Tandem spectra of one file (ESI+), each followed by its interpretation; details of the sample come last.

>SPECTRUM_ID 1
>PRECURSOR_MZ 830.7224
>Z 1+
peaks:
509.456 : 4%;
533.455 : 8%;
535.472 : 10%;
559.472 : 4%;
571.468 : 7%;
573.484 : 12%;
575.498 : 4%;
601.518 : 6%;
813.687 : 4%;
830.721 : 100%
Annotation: Level 4: C52H96NO6+. tR 592 s.
Annotated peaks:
  m/z 509.456 C32H61O4+
  m/z 535.472 C34H63O4+
  m/z 559.472 C36H63O4+
  m/z 601.518 C39H69O4+
  m/z 830.721 precursor

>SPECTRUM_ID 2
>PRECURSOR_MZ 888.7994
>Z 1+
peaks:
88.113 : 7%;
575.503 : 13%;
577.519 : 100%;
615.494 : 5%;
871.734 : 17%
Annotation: C56H106NO6+; most likely C56H102O6 as [M+NH4]+. No structure assigned. tR 595 s.
Annotated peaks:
  m/z 575.503 C37H67O4+
  m/z 577.519 C37H69O4+

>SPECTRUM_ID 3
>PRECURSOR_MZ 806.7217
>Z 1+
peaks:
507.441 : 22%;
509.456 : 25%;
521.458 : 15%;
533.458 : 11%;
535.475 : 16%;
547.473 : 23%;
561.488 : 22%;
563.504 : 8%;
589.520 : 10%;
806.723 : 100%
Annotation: Lipid: TG 47:2 (C50H92O6, [M+NH4]+). tR 597 s.
Annotated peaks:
  m/z 507.441 C32H59O4+
  m/z 509.456 C32H61O4+
  m/z 521.458 C33H61O4+
  m/z 533.458 C34H61O4+
  m/z 535.475 C34H63O4+
  m/z 547.473 C35H63O4+
  m/z 561.488 C36H65O4+
  m/z 563.504 C36H67O4+
  m/z 589.520 C38H69O4+
  m/z 806.723 precursor

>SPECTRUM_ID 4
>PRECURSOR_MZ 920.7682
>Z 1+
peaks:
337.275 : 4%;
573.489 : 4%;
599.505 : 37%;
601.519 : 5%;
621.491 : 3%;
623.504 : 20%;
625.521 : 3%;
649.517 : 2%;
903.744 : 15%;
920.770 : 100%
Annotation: Lipid: TG 56:8 (C59H98O6, [M+NH4]+). Only the total of carbons and double bonds is known. tR 597 s.
Annotated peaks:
  m/z 337.275 C21H37O3+
  m/z 573.489 C37H65O4+
  m/z 599.505 C39H67O4+
  m/z 601.519 C39H69O4+
  m/z 621.491 C41H65O4+
  m/z 623.504 C41H67O4+
  m/z 625.521 C41H69O4+
  m/z 903.744 C59H99O6+ (loss of NH3)
  m/z 920.770 precursor

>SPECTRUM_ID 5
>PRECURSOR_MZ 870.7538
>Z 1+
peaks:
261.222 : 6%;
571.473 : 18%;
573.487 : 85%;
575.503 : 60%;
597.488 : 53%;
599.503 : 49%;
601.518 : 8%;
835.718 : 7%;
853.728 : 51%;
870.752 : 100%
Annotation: Lipid: TG 52:5 (C55H96O6, [M+NH4]+). tR 600 s.
Annotated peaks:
  m/z 261.222 C18H29O+
  m/z 571.473 C37H63O4+
  m/z 573.487 C37H65O4+
  m/z 575.503 C37H67O4+
  m/z 597.488 C39H65O4+
  m/z 599.503 C39H67O4+
  m/z 601.518 C39H69O4+
  m/z 835.718 C55H95O5+ (loss of H2O + NH3)
  m/z 853.728 C55H97O6+ (loss of NH3)
  m/z 870.752 precursor

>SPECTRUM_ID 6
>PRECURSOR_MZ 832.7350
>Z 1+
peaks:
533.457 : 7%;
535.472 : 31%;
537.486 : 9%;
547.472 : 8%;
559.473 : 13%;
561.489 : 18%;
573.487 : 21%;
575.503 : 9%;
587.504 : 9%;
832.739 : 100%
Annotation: triacylglycerol; TG 49:3; C52H94O6; [M+NH4]+. Only the total of carbons and double bonds is known. tR 602 s.
Annotated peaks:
  m/z 533.457 C34H61O4+
  m/z 535.472 C34H63O4+
  m/z 547.472 C35H63O4+
  m/z 559.473 C36H63O4+
  m/z 561.489 C36H65O4+
  m/z 573.487 C37H65O4+
  m/z 587.504 C38H67O4+
  m/z 832.739 precursor

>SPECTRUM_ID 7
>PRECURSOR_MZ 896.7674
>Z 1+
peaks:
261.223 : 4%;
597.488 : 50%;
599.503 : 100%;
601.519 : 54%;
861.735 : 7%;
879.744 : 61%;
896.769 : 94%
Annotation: [M+NH4]+ of TG 54:6, C57H98O6 (rule-based lipid annotation). tR 602 s.
Annotated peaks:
  m/z 261.223 C18H29O+
  m/z 597.488 C39H65O4+
  m/z 599.503 C39H67O4+
  m/z 601.519 C39H69O4+
  m/z 861.735 C57H97O5+ (loss of H2O + NH3)
  m/z 879.744 C57H99O6+ (loss of NH3)
  m/z 896.769 precursor

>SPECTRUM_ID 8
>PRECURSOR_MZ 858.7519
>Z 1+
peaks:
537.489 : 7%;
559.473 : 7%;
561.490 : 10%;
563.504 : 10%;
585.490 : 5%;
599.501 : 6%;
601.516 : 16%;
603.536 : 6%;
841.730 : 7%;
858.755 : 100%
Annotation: Level 3: TG 51:4 | C54H96O6 | [M+NH4]+. tR 608 s.
Annotated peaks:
  m/z 537.489 C34H65O4+
  m/z 559.473 C36H63O4+
  m/z 561.490 C36H65O4+
  m/z 563.504 C36H67O4+
  m/z 585.490 C38H65O4+
  m/z 603.536 C39H71O4+
  m/z 841.730 C54H97O6+ (loss of NH3)
  m/z 858.755 precursor

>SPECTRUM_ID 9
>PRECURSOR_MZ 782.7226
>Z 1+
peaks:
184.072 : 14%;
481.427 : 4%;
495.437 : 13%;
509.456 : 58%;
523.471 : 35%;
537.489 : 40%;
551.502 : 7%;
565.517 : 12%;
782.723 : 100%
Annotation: triacylglycerol; TG 45:0; C48H92O6; [M+NH4]+. Only the total of carbons and double bonds is known. tR 609 s.
Annotated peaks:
  m/z 481.427 C30H57O4+
  m/z 537.489 C34H65O4+
  m/z 782.723 precursor

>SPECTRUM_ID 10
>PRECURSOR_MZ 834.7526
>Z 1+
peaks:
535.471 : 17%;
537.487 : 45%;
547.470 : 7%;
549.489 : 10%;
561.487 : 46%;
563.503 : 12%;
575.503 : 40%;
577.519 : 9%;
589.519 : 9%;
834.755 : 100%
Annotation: Lipid: TG 49:2 (C52H96O6, [M+NH4]+). Only the total of carbons and double bonds is known. tR 614 s.
Annotated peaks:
  m/z 549.489 C35H65O4+
  m/z 561.487 C36H65O4+
  m/z 575.503 C37H67O4+
  m/z 577.519 C37H69O4+
  m/z 589.519 C38H69O4+
  m/z 834.755 precursor

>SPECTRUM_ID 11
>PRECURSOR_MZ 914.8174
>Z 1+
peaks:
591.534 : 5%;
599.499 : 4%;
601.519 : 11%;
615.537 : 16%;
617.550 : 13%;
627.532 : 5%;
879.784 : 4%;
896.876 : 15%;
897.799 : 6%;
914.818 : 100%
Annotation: [M+NH4]+ of TG 55:4, C58H104O6 (rule-based lipid annotation). Sum composition; the individual chains are not resolved. tR 634 s.
Annotated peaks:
  m/z 591.534 C38H71O4+
  m/z 601.519 C39H69O4+
  m/z 615.537 C40H71O4+
  m/z 617.550 C40H73O4+
  m/z 879.784 C58H103O5+ (loss of H2O + NH3)
  m/z 897.799 C58H105O6+ (loss of NH3)
  m/z 914.818 precursor

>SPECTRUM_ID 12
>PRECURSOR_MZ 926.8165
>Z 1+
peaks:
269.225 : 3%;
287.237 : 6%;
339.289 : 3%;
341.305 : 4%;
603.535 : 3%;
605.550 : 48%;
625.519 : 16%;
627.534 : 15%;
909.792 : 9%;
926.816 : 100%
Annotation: Level 3: TG 56:5 | C59H104O6 | [M+NH4]+. tR 634 s.
Annotated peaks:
  m/z 287.237 C20H31O+
  m/z 341.305 C21H41O3+
  m/z 603.535 C39H71O4+
  m/z 605.550 C39H73O4+
  m/z 625.519 C41H69O4+
  m/z 909.792 C59H105O6+ (loss of NH3)
  m/z 926.816 precursor

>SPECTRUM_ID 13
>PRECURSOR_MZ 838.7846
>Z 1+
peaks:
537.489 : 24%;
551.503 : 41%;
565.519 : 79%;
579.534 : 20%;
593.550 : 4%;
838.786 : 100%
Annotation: Lipid: TG 49:0 (C52H100O6, [M+NH4]+). tR 638 s.
Annotated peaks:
  m/z 537.489 C34H65O4+
  m/z 551.503 C35H67O4+
  m/z 565.519 C36H69O4+
  m/z 579.534 C37H71O4+
  m/z 593.550 C38H73O4+
  m/z 838.786 precursor

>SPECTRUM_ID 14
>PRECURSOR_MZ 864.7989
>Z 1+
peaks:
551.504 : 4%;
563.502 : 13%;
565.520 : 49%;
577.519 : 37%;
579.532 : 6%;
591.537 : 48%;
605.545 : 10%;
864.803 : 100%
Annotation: [M+NH4]+ of TG 51:1, C54H102O6 (rule-based lipid annotation). Sum composition; the individual chains are not resolved. tR 641 s.
Annotated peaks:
  m/z 551.504 C35H67O4+
  m/z 565.520 C36H69O4+
  m/z 577.519 C37H69O4+
  m/z 591.537 C38H71O4+
  m/z 864.803 precursor

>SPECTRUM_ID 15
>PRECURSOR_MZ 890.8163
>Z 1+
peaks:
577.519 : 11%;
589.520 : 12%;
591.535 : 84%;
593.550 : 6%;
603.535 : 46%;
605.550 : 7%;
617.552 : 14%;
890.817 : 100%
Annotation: Lipid: TG 53:2 (C56H104O6, [M+NH4]+). Only the total of carbons and double bonds is known. tR 641 s.
Annotated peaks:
  m/z 577.519 C37H69O4+
  m/z 589.520 C38H69O4+
  m/z 591.535 C38H71O4+
  m/z 593.550 C38H73O4+
  m/z 603.535 C39H71O4+
  m/z 605.550 C39H73O4+
  m/z 617.552 C40H73O4+
  m/z 890.817 precursor

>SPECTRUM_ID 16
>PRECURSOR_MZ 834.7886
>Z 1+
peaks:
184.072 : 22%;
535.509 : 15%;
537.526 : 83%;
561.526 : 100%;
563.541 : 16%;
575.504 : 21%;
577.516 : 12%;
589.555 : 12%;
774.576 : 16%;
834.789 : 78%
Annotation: C53H104NO5+; most likely C53H100O5 as [M+NH4]+. No structure assigned. Likely class: Glycerolipids. tR 645 s.
Annotated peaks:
  m/z 535.509 C35H67O3+
  m/z 537.526 C35H69O3+
  m/z 561.526 C37H69O3+
  m/z 563.541 C37H71O3+
  m/z 834.789 precursor

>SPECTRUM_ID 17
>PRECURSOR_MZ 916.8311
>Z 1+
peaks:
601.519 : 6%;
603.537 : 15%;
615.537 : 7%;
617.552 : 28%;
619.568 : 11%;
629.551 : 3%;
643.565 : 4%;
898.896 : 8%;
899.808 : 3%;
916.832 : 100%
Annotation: Lipid: TG 55:3 (C58H106O6, [M+NH4]+). tR 646 s.
Annotated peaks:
  m/z 601.519 C39H69O4+
  m/z 603.537 C39H71O4+
  m/z 615.537 C40H71O4+
  m/z 617.552 C40H73O4+
  m/z 619.568 C40H75O4+
  m/z 629.551 C41H73O4+
  m/z 899.808 C58H107O6+ (loss of NH3)
  m/z 916.832 precursor

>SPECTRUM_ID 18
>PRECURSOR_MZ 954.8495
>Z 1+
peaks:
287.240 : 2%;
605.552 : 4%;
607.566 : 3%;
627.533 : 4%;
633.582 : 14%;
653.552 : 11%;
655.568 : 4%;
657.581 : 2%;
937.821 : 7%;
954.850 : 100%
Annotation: triacylglycerol; TG 58:5; C61H108O6; [M+NH4]+. Only the total of carbons and double bonds is known. tR 647 s.
Annotated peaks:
  m/z 287.240 C20H31O+
  m/z 605.552 C39H73O4+
  m/z 607.566 C39H75O4+
  m/z 633.582 C41H77O4+
  m/z 653.552 C43H73O4+
  m/z 655.568 C43H75O4+
  m/z 657.581 C43H77O4+
  m/z 954.850 precursor

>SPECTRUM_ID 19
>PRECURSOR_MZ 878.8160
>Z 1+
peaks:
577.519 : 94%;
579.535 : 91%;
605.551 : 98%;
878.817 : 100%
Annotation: Lipid: TG 52:1 (C55H104O6, [M+NH4]+). Only the total of carbons and double bonds is known. tR 648 s.
Annotated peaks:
  m/z 577.519 C37H69O4+
  m/z 579.535 C37H71O4+
  m/z 605.551 C39H73O4+
  m/z 878.817 precursor

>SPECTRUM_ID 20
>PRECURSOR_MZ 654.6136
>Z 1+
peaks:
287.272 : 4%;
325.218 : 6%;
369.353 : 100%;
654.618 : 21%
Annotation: Level 3: C44H76O2 | [M+NH4]+ | CE 17:1 or isomer. The chain is known only by its carbons and double bonds. Class: cholesteryl ester. tR 650 s.
Annotated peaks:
  m/z 369.353 C27H45+
  m/z 654.618 precursor

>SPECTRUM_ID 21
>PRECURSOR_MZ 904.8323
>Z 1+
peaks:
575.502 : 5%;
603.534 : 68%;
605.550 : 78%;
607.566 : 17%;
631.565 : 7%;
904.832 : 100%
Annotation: [M+NH4]+ of TG 54:2, C57H106O6 (rule-based lipid annotation). Only the total of carbons and double bonds is known. tR 651 s.
Annotated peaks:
  m/z 605.550 C39H73O4+
  m/z 607.566 C39H75O4+
  m/z 904.832 precursor

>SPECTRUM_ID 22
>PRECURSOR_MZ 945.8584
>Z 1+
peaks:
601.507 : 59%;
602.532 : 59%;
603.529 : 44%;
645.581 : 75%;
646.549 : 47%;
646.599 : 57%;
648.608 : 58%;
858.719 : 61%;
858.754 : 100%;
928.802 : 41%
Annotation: The ion is C59H113N2O6+. Another ion of the same compound would help confirm this. tR 651 s.
Annotated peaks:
  m/z 601.507 C38H67NO4+•
  m/z 602.532 C39H70O4+•
  m/z 646.599 C38H80NO6+
  m/z 858.754 C54H100NO6+ (loss of C5H13N)

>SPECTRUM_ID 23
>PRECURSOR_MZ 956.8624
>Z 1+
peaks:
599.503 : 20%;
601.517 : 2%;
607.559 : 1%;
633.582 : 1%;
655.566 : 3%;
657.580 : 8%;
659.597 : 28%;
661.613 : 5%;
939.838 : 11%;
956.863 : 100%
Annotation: [M+NH4]+ of TG 58:4, C61H110O6 (rule-based lipid annotation). Only the total of carbons and double bonds is known. tR 655 s.
Annotated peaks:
  m/z 599.503 C39H67O4+
  m/z 633.582 C41H77O4+
  m/z 655.566 C43H75O4+
  m/z 659.597 C43H79O4+
  m/z 661.613 C43H81O4+
  m/z 939.838 C61H111O6+ (loss of NH3)
  m/z 956.863 precursor

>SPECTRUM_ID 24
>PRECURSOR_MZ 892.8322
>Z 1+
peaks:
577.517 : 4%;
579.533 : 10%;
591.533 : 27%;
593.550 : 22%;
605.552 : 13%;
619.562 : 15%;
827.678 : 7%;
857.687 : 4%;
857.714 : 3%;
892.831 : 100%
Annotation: [M+NH4]+ of TG 53:1, C56H106O6 (rule-based lipid annotation). tR 657 s.
Annotated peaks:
  m/z 593.550 C38H73O4+
  m/z 605.552 C39H73O4+
  m/z 892.831 precursor

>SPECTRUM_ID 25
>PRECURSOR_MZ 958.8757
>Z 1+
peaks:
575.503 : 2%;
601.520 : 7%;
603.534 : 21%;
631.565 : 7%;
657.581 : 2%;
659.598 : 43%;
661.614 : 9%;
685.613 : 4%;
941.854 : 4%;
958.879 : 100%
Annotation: Lipid: TG 58:3 (C61H112O6, [M+NH4]+). tR 660 s.
Annotated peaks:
  m/z 575.503 C37H67O4+
  m/z 601.520 C39H69O4+
  m/z 657.581 C43H77O4+
  m/z 659.598 C43H79O4+
  m/z 661.614 C43H81O4+
  m/z 685.613 C45H81O4+
  m/z 941.854 C61H113O6+ (loss of NH3)
  m/z 958.879 precursor

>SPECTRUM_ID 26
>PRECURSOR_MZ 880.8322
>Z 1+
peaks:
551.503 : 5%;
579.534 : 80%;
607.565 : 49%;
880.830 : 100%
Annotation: [M+NH4]+ of TG 52:0, C55H106O6 (rule-based lipid annotation). tR 661 s.
Annotated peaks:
  m/z 551.503 C35H67O4+
  m/z 880.830 precursor

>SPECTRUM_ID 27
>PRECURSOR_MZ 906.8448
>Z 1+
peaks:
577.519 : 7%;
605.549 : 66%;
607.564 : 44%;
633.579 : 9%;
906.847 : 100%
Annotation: [M+NH4]+ of TG 54:1, C57H108O6 (rule-based lipid annotation). Only the total of carbons and double bonds is known. tR 663 s.
Annotated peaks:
  m/z 577.519 C37H69O4+
  m/z 906.847 precursor

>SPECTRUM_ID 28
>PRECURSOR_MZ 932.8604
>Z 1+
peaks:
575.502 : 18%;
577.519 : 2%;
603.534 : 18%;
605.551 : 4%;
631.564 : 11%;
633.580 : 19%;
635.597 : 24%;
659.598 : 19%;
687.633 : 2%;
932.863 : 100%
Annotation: Level 3: TG 56:2 | C59H110O6 | [M+NH4]+. Sum composition; the individual chains are not resolved. tR 663 s.
Annotated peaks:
  m/z 577.519 C37H69O4+
  m/z 603.534 C39H71O4+
  m/z 605.551 C39H73O4+
  m/z 635.597 C41H79O4+
  m/z 659.598 C43H79O4+
  m/z 687.633 C45H83O4+
  m/z 932.863 precursor

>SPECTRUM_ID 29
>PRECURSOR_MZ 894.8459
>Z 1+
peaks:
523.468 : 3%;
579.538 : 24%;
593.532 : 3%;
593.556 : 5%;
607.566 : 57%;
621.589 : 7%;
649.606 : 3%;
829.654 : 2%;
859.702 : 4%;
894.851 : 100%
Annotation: [M+NH4]+ of TG 53:0, C56H108O6 (rule-based lipid annotation). tR 669 s.
Annotated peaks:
  m/z 579.538 C37H71O4+
  m/z 593.556 C38H73O4+
  m/z 607.566 C39H75O4+
  m/z 894.851 precursor

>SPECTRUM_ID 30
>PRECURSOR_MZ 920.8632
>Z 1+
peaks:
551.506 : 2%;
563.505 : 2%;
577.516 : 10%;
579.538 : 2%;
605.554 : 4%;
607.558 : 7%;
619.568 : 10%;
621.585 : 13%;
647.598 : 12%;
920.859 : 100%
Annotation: Level 4: C58H114NO6+. tR 670 s.
Annotated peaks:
  m/z 551.506 C35H67O4+
  m/z 563.505 C36H67O4+
  m/z 579.538 C37H71O4+
  m/z 605.554 C39H73O4+
  m/z 619.568 C40H75O4+
  m/z 621.585 C40H77O4+
  m/z 647.598 C42H79O4+
  m/z 920.859 precursor

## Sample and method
Method: QTOF positive mode
Run type: pooled QC
Title: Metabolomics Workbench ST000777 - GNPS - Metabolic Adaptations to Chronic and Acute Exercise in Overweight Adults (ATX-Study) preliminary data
Keywords: Metabolomics Workbench, ST000777, MS analysis
